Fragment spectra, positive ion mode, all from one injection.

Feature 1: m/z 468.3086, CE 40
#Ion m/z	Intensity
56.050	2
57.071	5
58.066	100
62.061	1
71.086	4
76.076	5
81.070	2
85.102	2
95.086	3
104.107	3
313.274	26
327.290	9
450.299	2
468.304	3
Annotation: Composition C22H47NO7P+; not identified further. It comes off at 415 s.
Peak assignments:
  327.290: C20H39O3+
  76.076: C3H10NO+
  58.066: C3H8N+
  57.071: C4H9+

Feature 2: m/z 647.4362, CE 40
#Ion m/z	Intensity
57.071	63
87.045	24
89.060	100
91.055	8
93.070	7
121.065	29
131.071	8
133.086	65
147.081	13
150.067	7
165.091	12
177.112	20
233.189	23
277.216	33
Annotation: Likely formula C34H62O11 ([M+H]+, ion C34H63O11+). It comes off at 415 s.
Peak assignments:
  277.216: C18H29O2+
  177.112: C8H17O4+
  165.091: C10H13O2+
  147.081: C10H11O+
  133.086: C6H13O3+
  131.071: C6H11O3+
  121.065: C8H9O+
  93.070: C7H9+
  91.055: C7H7+
  89.060: C4H9O2+
  87.045: C4H7O2+
  57.071: C4H9+
Chance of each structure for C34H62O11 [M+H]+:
  Oxtoxynol-10, CC(C)(C)CC(C)(C)c1ccc(OCCOCCOCCOCCOCCOCCOCCOCCOCCOCCO)cc1 (0.46)
  not listed (0.54)

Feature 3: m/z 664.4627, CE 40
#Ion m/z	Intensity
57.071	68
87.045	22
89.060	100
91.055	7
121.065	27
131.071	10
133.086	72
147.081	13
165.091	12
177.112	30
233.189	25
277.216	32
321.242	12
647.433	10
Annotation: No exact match. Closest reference: Nonoxynol-9, CCCCCCCCCc1ccc(OCCOCCOCCOCCOCCOCCOCCOCCOCCO)cc1 ([M+NH4]+ 634.4525), shifted by +30.0106 (+CH2O). So [M+NH4]+ of C34H62O11. Treat the relationship as a lead only. It comes off at 416 s.
Peak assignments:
  277.216: C18H29O2+
  177.112: C8H17O4+
  165.091: C10H13O2+
  147.081: C10H11O+
  133.086: C6H13O3+
  131.071: C6H11O3+
  121.065: C8H9O+
  91.055: C7H7+
  89.060: C4H9O2+
  87.045: C4H7O2+
  57.071: C4H9+

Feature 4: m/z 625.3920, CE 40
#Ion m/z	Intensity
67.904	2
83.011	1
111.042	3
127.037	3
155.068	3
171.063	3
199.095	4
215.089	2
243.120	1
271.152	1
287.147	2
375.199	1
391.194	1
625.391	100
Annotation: Likely formula C32H58O10 ([M+Na]+, ion C32H58NaO10+). It comes off at 418 s.
Peak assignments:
  625.391: C32H58NaO10+ precursor
  375.199: C16H32NaO8+
  287.147: C12H24NaO6+
  271.152: C12H24NaO5+
  243.120: C10H20NaO5+
  215.089: C8H16NaO5+
  199.095: C8H16NaO4+
  171.063: C6H12NaO4+
  155.068: C6H12NaO3+
  127.037: C4H8NaO3+
  111.042: C4H8NaO2+
  83.011: C2H4NaO2+
Chance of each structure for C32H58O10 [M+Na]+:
  Igepal CA, CC(C)(C)CC(C)(C)c1ccc(OCCOCCOCCOCCOCCOCCOCCOCCOCCO)cc1 (0.48)
  CCCCCCCCc1ccccc1OCCOCCOCCOCCOCCOCCOCCOCCOCCO (0.04)
  not listed (0.48)

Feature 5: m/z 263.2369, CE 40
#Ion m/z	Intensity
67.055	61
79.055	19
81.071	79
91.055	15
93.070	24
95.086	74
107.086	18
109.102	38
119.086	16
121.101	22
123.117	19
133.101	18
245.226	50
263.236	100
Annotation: No annotation. It comes off at 418 s.

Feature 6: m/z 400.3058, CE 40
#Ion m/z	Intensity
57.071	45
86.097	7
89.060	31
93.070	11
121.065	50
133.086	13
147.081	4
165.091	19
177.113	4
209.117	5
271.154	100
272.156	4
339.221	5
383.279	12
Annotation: Composition C22H42NO5+; not identified further. Class: Benzene and substituted derivatives. It comes off at 422 s.
Peak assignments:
  271.154: C14H23O5+
  209.117: C12H17O3+
  165.091: C10H13O2+
  121.065: C8H9O+
  93.070: C7H9+
  57.071: C4H9+

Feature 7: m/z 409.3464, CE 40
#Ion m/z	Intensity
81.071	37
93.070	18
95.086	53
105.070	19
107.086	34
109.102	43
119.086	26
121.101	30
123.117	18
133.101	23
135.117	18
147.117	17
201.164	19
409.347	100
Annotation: Composition C29H45O+; not identified further. It comes off at 427 s.
Peak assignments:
  409.347: C29H45O+ precursor
  201.164: C15H21+
  147.117: C11H15+
  135.117: C10H15+
  133.101: C10H13+
  123.117: C9H15+
  121.101: C9H13+
  119.086: C9H11+
  109.102: C8H13+
  107.086: C8H11+
  105.070: C8H9+
  95.086: C7H11+
  93.070: C7H9+
  81.071: C6H9+

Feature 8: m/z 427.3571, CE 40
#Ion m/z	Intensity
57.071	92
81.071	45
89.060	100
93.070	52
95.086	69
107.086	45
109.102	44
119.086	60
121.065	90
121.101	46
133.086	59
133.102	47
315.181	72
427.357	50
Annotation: Tentative composition C29H47O2+. It comes off at 428 s.
Peak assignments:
  427.357: C29H47O2+ precursor
  133.102: C10H13+
  121.101: C9H13+
  121.065: C8H9O+
  119.086: C9H11+
  109.102: C8H13+
  107.086: C8H11+
  95.086: C7H11+
  93.070: C7H9+
  81.071: C6H9+
  57.071: C4H9+

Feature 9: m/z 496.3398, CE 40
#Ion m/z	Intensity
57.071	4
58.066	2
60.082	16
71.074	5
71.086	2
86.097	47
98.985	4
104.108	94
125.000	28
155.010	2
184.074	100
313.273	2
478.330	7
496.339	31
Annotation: Level 3: LPC 16:0 | C24H50NO7P | [M+H]+. The spectrum gives chain length, not branching or attachment site. It comes off at 433 s.
Peak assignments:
  496.339: C24H51NO7P+ precursor
  478.330: C24H49NO6P+ loss of H2O
  184.074: C5H15NO4P+
  125.000: C2H6O4P+
  104.108: C5H14NO+
  98.985: H4O4P+
  86.097: C5H12N+
  60.082: C3H10N+

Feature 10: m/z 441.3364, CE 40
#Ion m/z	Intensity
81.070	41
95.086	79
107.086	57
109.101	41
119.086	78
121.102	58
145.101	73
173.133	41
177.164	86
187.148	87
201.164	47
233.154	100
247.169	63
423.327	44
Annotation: Composition C29H45O3+; not identified further. It comes off at 433 s.
Peak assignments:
  423.327: C29H43O2+ loss of H2O
  247.169: C16H23O2+
  233.154: C15H21O2+
  201.164: C15H21+
  177.164: C13H21+
  173.133: C13H17+
  145.101: C11H13+
  121.102: C9H13+
  119.086: C9H11+
  109.101: C8H13+
  107.086: C8H11+
  95.086: C7H11+
  81.070: C6H9+

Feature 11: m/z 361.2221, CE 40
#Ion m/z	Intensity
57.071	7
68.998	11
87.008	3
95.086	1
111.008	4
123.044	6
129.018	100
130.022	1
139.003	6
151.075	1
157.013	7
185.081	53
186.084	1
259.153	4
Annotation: [M+H]+, C18H32O7, CCCCOC(=O)CC(O)(CC(=O)OCCCC)C(=O)OCCCC, Tributyl citrate [level 2] Isomers are not excluded. It comes off at 436 s.
Peak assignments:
  185.081: C9H13O4+
  157.013: C6H5O5+
  129.018: C5H5O4+
  111.008: C5H3O3+
  87.008: C3H3O3+
  68.998: C3HO2+
  57.071: C4H9+ (*CCCC)

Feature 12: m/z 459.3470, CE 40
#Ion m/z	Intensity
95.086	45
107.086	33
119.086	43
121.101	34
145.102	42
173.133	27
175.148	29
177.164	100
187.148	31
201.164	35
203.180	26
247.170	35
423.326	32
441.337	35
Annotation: Likely formula C29H46O4 ([M+H]+, ion C29H47O4+). It comes off at 436 s.
Peak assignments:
  441.337: C29H45O3+ loss of H2O
  423.326: C29H43O2+ loss of 2 H2O
  247.170: C16H23O2+
  203.180: C15H23+
  201.164: C15H21+
  187.148: C14H19+
  177.164: C13H21+
  175.148: C13H19+
  173.133: C13H17+
  145.102: C11H13+
  121.101: C9H13+
  119.086: C9H11+
  107.086: C8H11+
  95.086: C7H11+

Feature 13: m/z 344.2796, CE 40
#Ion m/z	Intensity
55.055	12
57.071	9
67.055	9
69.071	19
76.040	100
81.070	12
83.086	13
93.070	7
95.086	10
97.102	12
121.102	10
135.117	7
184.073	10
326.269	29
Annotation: Composition C19H38NO4+; not identified further. Class: Carboxylic acids and derivatives. It comes off at 448 s.
Peak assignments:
  326.269: C19H36NO3+ loss of H2O
  135.117: C10H15+
  121.102: C9H13+
  97.102: C7H13+
  95.086: C7H11+
  93.070: C7H9+
  83.086: C6H11+
  81.070: C6H9+
  76.040: C2H6NO2+
  69.071: C5H9+
  67.055: C5H7+
  57.071: C4H9+
  55.055: C4H7+

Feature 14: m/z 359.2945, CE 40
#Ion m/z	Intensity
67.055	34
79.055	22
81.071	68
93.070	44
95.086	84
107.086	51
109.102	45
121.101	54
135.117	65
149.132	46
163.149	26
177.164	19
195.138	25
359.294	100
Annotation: C24H40O3, seen as [M+H-H2O]+. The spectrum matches Lithocholic acid, C12CCC3CC(O)CCC3(C)C1CCC1(C)C(C(C)CCC(=O)O)CCC21 (MSI level 2). Isomers are not excluded. It comes off at 449 s.
Peak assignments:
  359.294: C24H39O2+ precursor
  195.138: C12H19O2+
  177.164: C13H21+
  163.149: C12H19+
  149.132: C11H17+
  135.117: C10H15+
  121.101: C9H13+
  109.102: C8H13+
  107.086: C8H11+
  95.086: C7H11+
  93.070: C7H9+
  81.071: C6H9+
  79.055: C6H7+
  67.055: C5H7+

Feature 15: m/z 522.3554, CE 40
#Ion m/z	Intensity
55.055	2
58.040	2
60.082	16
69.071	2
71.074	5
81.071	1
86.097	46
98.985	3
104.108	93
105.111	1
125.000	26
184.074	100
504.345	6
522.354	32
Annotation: Lipid: LPC 18:1 (C26H52NO7P, [M+H]+). Double-bond position and branching are not determined. It comes off at 450 s.
Peak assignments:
  522.354: C26H53NO7P+ precursor
  504.345: C26H51NO6P+ loss of H2O
  184.074: C5H15NO4P+
  125.000: C2H6O4P+
  104.108: C5H14NO+
  86.097: C5H12N+
  60.082: C3H10N+

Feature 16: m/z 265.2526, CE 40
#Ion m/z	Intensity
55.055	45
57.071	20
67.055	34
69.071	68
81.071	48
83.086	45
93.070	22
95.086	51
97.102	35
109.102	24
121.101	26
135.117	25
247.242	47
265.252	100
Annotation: Composition C18H33O+; not identified further. It comes off at 457 s.
Peak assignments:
  265.252: C18H33O+ precursor
  247.242: C18H31+ loss of H2O
  135.117: C10H15+
  121.101: C9H13+
  109.102: C8H13+
  97.102: C7H13+
  95.086: C7H11+
  93.070: C7H9+
  83.086: C6H11+
  81.071: C6H9+
  69.071: C5H9+
  67.055: C5H7+
  57.071: C4H9+
  55.055: C4H7+

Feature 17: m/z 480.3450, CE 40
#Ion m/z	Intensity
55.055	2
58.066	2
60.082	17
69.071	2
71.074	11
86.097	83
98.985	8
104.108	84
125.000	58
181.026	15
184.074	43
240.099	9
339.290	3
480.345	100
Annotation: Composition C24H51NO6P+; not identified further. Class: Glycerophospholipids. It comes off at 460 s.
Peak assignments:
  480.345: C24H51NO6P+ precursor
  184.074: C5H15NO4P+
  181.026: C5H10O5P+
  125.000: C2H6O4P+
  104.108: C5H14NO+
  98.985: H4O4P+
  86.097: C5H12N+
  60.082: C3H10N+

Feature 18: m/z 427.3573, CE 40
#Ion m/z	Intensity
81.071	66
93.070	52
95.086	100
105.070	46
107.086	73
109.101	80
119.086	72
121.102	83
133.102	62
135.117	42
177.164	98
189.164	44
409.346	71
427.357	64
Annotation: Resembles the [M+H]+ spectrum of Allobetulin (CC1(C)CCC23CCC4(C)C(CCC5C6(C)CCC(O)C(C)(C)C6CCC54C)C2C1OC3, m/z 443.3884); the precursor differs by -CH4. So [M+H]+ of C29H46O2. The scaffold is a hypothesis. It comes off at 462 s.
Peak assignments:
  427.357: C29H47O2+ precursor
  189.164: C14H21+
  177.164: C13H21+
  135.117: C10H15+
  133.102: C10H13+
  121.102: C9H13+
  119.086: C9H11+
  109.101: C8H13+
  107.086: C8H11+
  105.070: C8H9+
  95.086: C7H11+
  93.070: C7H9+
  81.071: C6H9+

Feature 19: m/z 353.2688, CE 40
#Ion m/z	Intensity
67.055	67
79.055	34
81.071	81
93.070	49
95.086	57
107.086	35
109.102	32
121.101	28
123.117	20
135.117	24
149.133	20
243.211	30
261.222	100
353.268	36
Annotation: [M+H]+ of MG 18:3, C21H36O4. It comes off at 462 s.
Peak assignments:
  353.268: C21H37O4+ precursor
  261.222: C18H29O+ loss of C3H8O3
  243.211: C18H27+
  149.133: C11H17+
  135.117: C10H15+
  123.117: C9H15+
  121.101: C9H13+
  109.102: C8H13+
  107.086: C8H11+
  95.086: C7H11+
  93.070: C7H9+
  81.071: C6H9+
  79.055: C6H7+
  67.055: C5H7+

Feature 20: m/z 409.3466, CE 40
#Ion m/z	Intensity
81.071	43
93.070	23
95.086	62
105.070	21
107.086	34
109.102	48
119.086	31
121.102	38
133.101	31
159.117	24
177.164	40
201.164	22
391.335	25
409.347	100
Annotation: Composition C29H45O+; not identified further. May be an in-source fragment of scan 18. It comes off at 462 s.
Peak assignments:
  409.347: C29H45O+ precursor
  201.164: C15H21+
  177.164: C13H21+
  159.117: C12H15+
  133.101: C10H13+
  121.102: C9H13+
  119.086: C9H11+
  109.102: C8H13+
  107.086: C8H11+
  105.070: C8H9+
  95.086: C7H11+
  93.070: C7H9+
  81.071: C6H9+

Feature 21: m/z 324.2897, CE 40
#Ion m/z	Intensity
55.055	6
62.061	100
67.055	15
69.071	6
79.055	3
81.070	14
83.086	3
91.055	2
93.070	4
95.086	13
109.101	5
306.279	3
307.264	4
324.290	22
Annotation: [M+H]+ of NAE 18:2, C20H37NO2. It comes off at 463 s.
Peak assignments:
  324.290: C20H38NO2+ precursor
  109.101: C8H13+
  95.086: C7H11+
  81.070: C6H9+
  69.071: C5H9+
  67.055: C5H7+
  62.061: C2H8NO+
  55.055: C4H7+

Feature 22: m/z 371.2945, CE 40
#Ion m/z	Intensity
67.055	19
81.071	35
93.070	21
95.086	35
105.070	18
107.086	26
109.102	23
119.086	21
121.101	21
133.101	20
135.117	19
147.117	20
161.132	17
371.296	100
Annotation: Composition C25H39O2+; not identified further. It comes off at 463 s.
Peak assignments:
  371.296: C25H39O2+ precursor
  161.132: C12H17+
  147.117: C11H15+
  135.117: C10H15+
  133.101: C10H13+
  121.101: C9H13+
  119.086: C9H11+
  109.102: C8H13+
  107.086: C8H11+
  105.070: C8H9+
  95.086: C7H11+
  93.070: C7H9+
  81.071: C6H9+
  67.055: C5H7+

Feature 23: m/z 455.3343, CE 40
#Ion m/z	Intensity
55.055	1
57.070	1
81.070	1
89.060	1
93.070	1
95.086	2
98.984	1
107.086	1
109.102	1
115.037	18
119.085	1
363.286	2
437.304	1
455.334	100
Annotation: Likely formula C24H48O6 ([M+Na]+, ion C24H48NaO6+). It comes off at 476 s.
Peak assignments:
  455.334: C24H48NaO6+ precursor
  119.085: C9H11+
  115.037: C3H8NaO3+
  109.102: C8H13+
  107.086: C8H11+
  95.086: C7H11+
  93.070: C7H9+
  57.070: C4H9+
  55.055: C4H7+

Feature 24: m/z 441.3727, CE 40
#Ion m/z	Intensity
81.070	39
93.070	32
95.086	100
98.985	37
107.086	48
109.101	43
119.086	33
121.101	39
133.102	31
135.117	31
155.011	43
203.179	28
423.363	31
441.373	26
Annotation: Likely formula C30H48O2 ([M+H]+, ion C30H49O2+). It comes off at 477 s.
Peak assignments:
  441.373: C30H49O2+ precursor
  423.363: C30H47O+ loss of H2O
  203.179: C15H23+
  135.117: C10H15+
  133.102: C10H13+
  121.101: C9H13+
  119.086: C9H11+
  109.101: C8H13+
  107.086: C8H11+
  95.086: C7H11+
  93.070: C7H9+
  81.070: C6H9+
Chance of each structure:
  Soyaspongenol C, CC1(C)C=CC2(C)CCC3(C)C(=CCC4C5(C)CCC(O)C(C)(CO)C5CCC43C)C2C1 as [M+H]+ (0.29)
  soyasapogenol B, CC1(C)CC(O)C2(C)CCC3(C)C(=CCC4C5(C)CCC(O)C(C)(CO)C5CCC43C)C2C1 as [M+H-H2O]+ (0.08)
  CC1C(=O)CCC2C1(C)CCC1C2(C)CCC2(C)C3CC(C)(CO)CCC3(CO)CCC12C as [M+H-H2O]+ (0.03)
  not listed (0.60)

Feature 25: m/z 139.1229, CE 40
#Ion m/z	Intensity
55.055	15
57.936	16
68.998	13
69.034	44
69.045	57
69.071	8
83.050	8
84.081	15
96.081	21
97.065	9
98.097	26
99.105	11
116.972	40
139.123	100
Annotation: Composition C8H15N2+; not identified further. It comes off at 478 s.
Peak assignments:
  139.123: C8H15N2+ precursor
  98.097: C6H12N+ loss of C2H3N
  96.081: C6H10N+ loss of C2H5N
  84.081: C5H10N+ loss of C3H5N
  69.071: C5H9+ loss of C3H6N2
  69.045: C3H5N2+ loss of C5H10
  55.055: C4H7+ loss of C4H8N2

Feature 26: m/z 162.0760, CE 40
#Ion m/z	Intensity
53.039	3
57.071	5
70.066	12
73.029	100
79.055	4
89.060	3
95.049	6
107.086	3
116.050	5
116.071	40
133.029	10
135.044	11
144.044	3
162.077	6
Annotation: Composition C6H12NO4+; not identified further. It comes off at 481 s.
Peak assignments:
  162.077: C6H12NO4+ precursor
  116.071: C5H10NO2+ loss of CH2O2
  73.029: C3H5O2+ loss of C3H7NO2
  70.066: C4H8N+ loss of C2H4O4
  57.071: C4H9+

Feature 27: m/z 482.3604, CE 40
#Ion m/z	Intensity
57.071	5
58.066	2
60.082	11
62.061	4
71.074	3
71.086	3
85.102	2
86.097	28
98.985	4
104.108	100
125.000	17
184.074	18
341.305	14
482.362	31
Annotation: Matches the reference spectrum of LPC O-16:0: C24H52NO6P, ion [M+H]+. Branching and the place of the chain on the backbone are not determined. It comes off at 486 s.
Peak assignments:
  482.362: C24H53NO6P+ precursor
  184.074: C5H15NO4P+
  125.000: C2H6O4P+
  104.108: C5H14NO+
  86.097: C5H12N+
  85.102: C6H13+
  71.086: C5H11+
  60.082: C3H10N+
  57.071: C4H9+

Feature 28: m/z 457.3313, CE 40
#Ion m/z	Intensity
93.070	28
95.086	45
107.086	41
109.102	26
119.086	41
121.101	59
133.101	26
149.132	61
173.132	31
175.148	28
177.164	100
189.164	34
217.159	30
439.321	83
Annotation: Composition C29H45O4+; not identified further. It comes off at 491 s.
Peak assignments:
  439.321: C29H43O3+ loss of H2O
  217.159: C15H21O+
  189.164: C14H21+
  177.164: C13H21+
  175.148: C13H19+
  173.132: C13H17+
  149.132: C11H17+
  133.101: C10H13+
  121.101: C9H13+
  119.086: C9H11+
  109.102: C8H13+
  107.086: C8H11+
  95.086: C7H11+
  93.070: C7H9+

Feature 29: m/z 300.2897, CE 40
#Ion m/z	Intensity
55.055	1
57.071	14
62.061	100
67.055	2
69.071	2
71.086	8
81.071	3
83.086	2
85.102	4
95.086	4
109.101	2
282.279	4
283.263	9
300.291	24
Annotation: [M+H]+ of Palmitoylethanolamide (C18H37NO2); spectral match. CCCCCCCCCCCCCCCC(=O)NCCO Chain, branch and double-bond positions are not determined. It comes off at 498 s.
Peak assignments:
  300.291: C18H38NO2+ precursor
  109.101: C8H13+
  95.086: C7H11+
  85.102: C6H13+
  83.086: C6H11+
  81.071: C6H9+
  71.086: C5H11+
  69.071: C5H9+
  67.055: C5H7+
  62.061: C2H8NO+
  57.071: C4H9+
  55.055: C4H7+

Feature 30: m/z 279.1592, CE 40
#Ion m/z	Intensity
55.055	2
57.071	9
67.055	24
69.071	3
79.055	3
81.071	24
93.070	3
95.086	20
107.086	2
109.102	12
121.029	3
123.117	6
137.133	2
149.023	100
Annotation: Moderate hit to Dibutyl phthalate, CCCCOC(=O)c1ccccc1C(=O)OCCCC; C16H22O4 as [M+H]+. The formula is firmer than the structure. It comes off at 501 s.
Peak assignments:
  149.023: C8H5O3+
  123.117: C9H15+
  121.029: C7H5O2+
  109.102: C8H13+
  95.086: C7H11+
  81.071: C6H9+
  79.055: C6H7+
  69.071: C5H9+
  67.055: C5H7+
  57.071: C4H9+
  55.055: C4H7+

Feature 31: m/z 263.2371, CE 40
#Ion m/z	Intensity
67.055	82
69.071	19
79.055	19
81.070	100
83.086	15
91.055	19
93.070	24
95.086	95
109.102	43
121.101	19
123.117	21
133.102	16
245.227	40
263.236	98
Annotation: Not annotated. It comes off at 502 s.

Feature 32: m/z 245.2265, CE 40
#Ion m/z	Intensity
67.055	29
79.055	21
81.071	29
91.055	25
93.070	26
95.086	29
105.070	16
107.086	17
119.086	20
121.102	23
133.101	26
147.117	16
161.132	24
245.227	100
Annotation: Composition C18H29+; not identified further. Possibly an in-source product of scan 31. It comes off at 505 s.
Peak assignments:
  245.227: C18H29+ precursor
  161.132: C12H17+ loss of C6H12
  147.117: C11H15+ loss of C7H14
  133.101: C10H13+
  121.102: C9H13+
  119.086: C9H11+
  107.086: C8H11+
  105.070: C8H9+
  95.086: C7H11+
  93.070: C7H9+
  91.055: C7H7+
  81.071: C6H9+
  79.055: C6H7+
  67.055: C5H7+

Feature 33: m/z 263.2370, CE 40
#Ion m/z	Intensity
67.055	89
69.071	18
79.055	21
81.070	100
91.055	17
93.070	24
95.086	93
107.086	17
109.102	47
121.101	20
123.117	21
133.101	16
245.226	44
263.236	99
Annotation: Unknown. It comes off at 508 s.

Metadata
Organism or sample type: Mus musculus
Mass spectrometer: ABI Sciex 5600 TripleTOF
Study design: Ovariectomized mice were given irisin or saline, with sham-operated mice as controls, to test effects on bone repair and gut protection. Fecal metabolomics was run on mice.
This injection: material: Feces; treatment: ovariectomy plus saline injection; chromatography: Reversed phase; ACQUITY UPLC BEH C18 (100 x 2.1mm,1.7um); sample source: feces
Data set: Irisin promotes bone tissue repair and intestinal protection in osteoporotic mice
